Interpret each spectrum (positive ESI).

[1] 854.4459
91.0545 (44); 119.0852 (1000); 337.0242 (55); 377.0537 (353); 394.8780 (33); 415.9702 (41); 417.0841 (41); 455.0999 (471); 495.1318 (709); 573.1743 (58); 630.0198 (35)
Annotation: Not annotated. Observed at 25.0 min.

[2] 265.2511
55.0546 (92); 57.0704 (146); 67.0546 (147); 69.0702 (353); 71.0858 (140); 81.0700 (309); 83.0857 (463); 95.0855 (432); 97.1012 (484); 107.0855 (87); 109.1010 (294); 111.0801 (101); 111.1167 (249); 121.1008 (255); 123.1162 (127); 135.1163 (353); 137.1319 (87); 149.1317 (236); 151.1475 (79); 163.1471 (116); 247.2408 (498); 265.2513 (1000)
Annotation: Ion formula C18H33O+; adduct and structure open. Class: Fatty Acyls. (p = 1.00). Observed at 25.0 min.
Assigned peaks: 265.2513: precursor; 247.2408: C18H31+ loss of H2O; 163.1471: C12H19+; 151.1475: C11H19+; 149.1317: C11H17+; 137.1319: C10H17+; 135.1163: C10H15+; 123.1162: C9H15+; 121.1008: C9H13+; 111.1167: C8H15+; 111.0801: C7H11O+; 109.1010: C8H13+; 107.0855: C8H11+; 97.1012: C7H13+; 95.0855: C7H11+; 83.0857: C6H11+; 81.0700: C6H9+; 71.0858: C5H11+; 69.0702: C5H9+; 67.0546: C5H7+; 57.0704: C4H9+; 55.0546: C4H7+

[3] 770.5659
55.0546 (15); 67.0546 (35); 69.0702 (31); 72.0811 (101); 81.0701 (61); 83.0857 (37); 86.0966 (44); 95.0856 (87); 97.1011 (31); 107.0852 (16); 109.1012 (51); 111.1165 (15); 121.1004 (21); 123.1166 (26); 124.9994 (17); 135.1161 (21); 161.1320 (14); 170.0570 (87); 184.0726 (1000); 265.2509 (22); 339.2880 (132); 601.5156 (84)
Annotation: Ion formula C43H81NO8P+; adduct and structure open. Class: Glycerophospholipids. (p = 1.00). Observed at 25.1 min.
Assigned peaks: 339.2880: C21H39O3+; 184.0726: C5H15NO4P+; 170.0570: C4H13NO4P+; 109.1012: C8H13+; 95.0856: C7H11+; 86.0966: C5H12N+; 81.0701: C6H9+; 72.0811: C4H10N+

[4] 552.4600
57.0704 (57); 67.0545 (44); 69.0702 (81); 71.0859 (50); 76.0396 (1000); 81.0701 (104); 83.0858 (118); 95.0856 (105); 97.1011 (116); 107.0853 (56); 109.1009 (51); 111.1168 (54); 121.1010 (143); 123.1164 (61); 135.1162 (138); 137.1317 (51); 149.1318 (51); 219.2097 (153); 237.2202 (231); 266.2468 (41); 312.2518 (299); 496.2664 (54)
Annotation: Ion formula C33H62NO5+; adduct and structure open. Class: Carboxylic acids and derivatives. (p = 0.97). Observed at 25.1 min.
Assigned peaks: 312.2518: C18H34NO3+; 266.2468: C17H32NO+; 237.2202: C16H29O+; 219.2097: C16H27+; 149.1318: C11H17+; 137.1317: C10H17+; 135.1162: C10H15+; 123.1164: C9H15+; 121.1010: C9H13+; 111.1168: C8H15+; 109.1009: C8H13+; 107.0853: C8H11+; 97.1011: C7H13+; 95.0856: C7H11+; 83.0858: C6H11+; 81.0701: C6H9+; 76.0396: C2H6NO2+; 71.0859: C5H11+; 69.0702: C5H9+; 67.0545: C5H7+; 57.0704: C4H9+

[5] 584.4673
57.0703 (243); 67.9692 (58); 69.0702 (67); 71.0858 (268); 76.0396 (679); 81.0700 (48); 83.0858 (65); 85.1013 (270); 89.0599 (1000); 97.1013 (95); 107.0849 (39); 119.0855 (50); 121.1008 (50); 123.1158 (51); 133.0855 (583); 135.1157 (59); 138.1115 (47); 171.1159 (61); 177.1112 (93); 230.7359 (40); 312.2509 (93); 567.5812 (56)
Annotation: Ion formula C30H66NO9+; adduct and structure open. Class: Organooxygen compounds. (p = 1.00). Observed at 25.4 min.
Assigned peaks: 177.1112: C8H17O4+; 171.1159: C13H15+; 135.1157: C10H15+; 133.0855: C6H13O3+; 123.1158: C9H15+; 121.1008: C9H13+; 119.0855: C9H11+; 97.1013: C7H13+; 89.0599: C4H9O2+; 85.1013: C6H13+; 83.0858: C6H11+; 81.0700: C6H9+; 71.0858: C5H11+; 69.0702: C5H9+; 57.0703: C4H9+

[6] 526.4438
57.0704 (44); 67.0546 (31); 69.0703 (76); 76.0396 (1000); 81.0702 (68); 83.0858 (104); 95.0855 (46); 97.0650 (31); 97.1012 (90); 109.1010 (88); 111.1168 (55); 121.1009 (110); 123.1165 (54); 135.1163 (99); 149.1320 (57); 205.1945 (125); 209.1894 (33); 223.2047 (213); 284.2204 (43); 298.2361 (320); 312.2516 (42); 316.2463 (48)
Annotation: Ion formula C31H60NO5+; adduct and structure open. Class: Carboxylic acids and derivatives. (p = 1.00). Observed at 25.6 min.
Assigned peaks: 312.2516: C18H34NO3+; 298.2361: C17H32NO3+; 223.2047: C15H27O+; 205.1945: C15H25+; 149.1320: C11H17+; 135.1163: C10H15+; 123.1165: C9H15+; 121.1009: C9H13+; 111.1168: C8H15+; 109.1010: C8H13+; 97.1012: C7H13+; 95.0855: C7H11+; 83.0858: C6H11+; 81.0702: C6H9+; 76.0396: C2H6NO2+; 69.0703: C5H9+; 57.0704: C4H9+

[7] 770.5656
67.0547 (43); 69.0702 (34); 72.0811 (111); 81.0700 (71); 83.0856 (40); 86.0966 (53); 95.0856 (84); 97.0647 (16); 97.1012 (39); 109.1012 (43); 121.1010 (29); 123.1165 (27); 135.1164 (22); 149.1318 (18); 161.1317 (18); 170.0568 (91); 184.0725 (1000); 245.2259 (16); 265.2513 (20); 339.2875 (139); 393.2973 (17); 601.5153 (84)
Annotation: Ion formula C43H81NO8P+; adduct and structure open. Class: Glycerophospholipids. (p = 1.00). Observed at 25.6 min.
Assigned peaks: 339.2875: C21H39O3+; 184.0725: C5H15NO4P+; 170.0568: C4H13NO4P+; 109.1012: C8H13+; 95.0856: C7H11+; 86.0966: C5H12N+; 83.0856: C6H11+; 81.0700: C6H9+; 72.0811: C4H10N+; 67.0547: C5H7+

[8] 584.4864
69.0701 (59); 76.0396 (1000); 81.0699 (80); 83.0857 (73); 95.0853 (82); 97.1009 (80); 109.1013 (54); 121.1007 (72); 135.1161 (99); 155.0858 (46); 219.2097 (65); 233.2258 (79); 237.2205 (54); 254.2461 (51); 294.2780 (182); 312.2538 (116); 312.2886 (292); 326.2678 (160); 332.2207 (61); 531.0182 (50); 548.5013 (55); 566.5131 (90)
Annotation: Ion C34H66NO6+, likely [M+H]+ of C34H65NO6; structure open. Class: Carboxylic acids and derivatives. (p = 0.90). Observed at 25.8 min.
Assigned peaks: 326.2678: C19H36NO3+; 312.2886: C19H38NO2+; 312.2538: C18H34NO3+; 294.2780: C19H36NO+; 237.2205: C16H29O+; 233.2258: C17H29+; 219.2097: C16H27+; 155.0858: C12H11+; 135.1161: C10H15+; 121.1007: C9H13+; 109.1013: C8H13+; 97.1009: C7H13+; 95.0853: C7H11+; 83.0857: C6H11+; 81.0699: C6H9+; 76.0396: C2H6NO2+; 69.0701: C5H9+

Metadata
Species: Aquimarina amphilecti
MS platform: Q Exactive Plus
Preparation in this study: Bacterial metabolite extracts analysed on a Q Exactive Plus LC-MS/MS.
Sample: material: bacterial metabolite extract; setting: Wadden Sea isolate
Project: microbeMASST submission MPI Bremen
Repository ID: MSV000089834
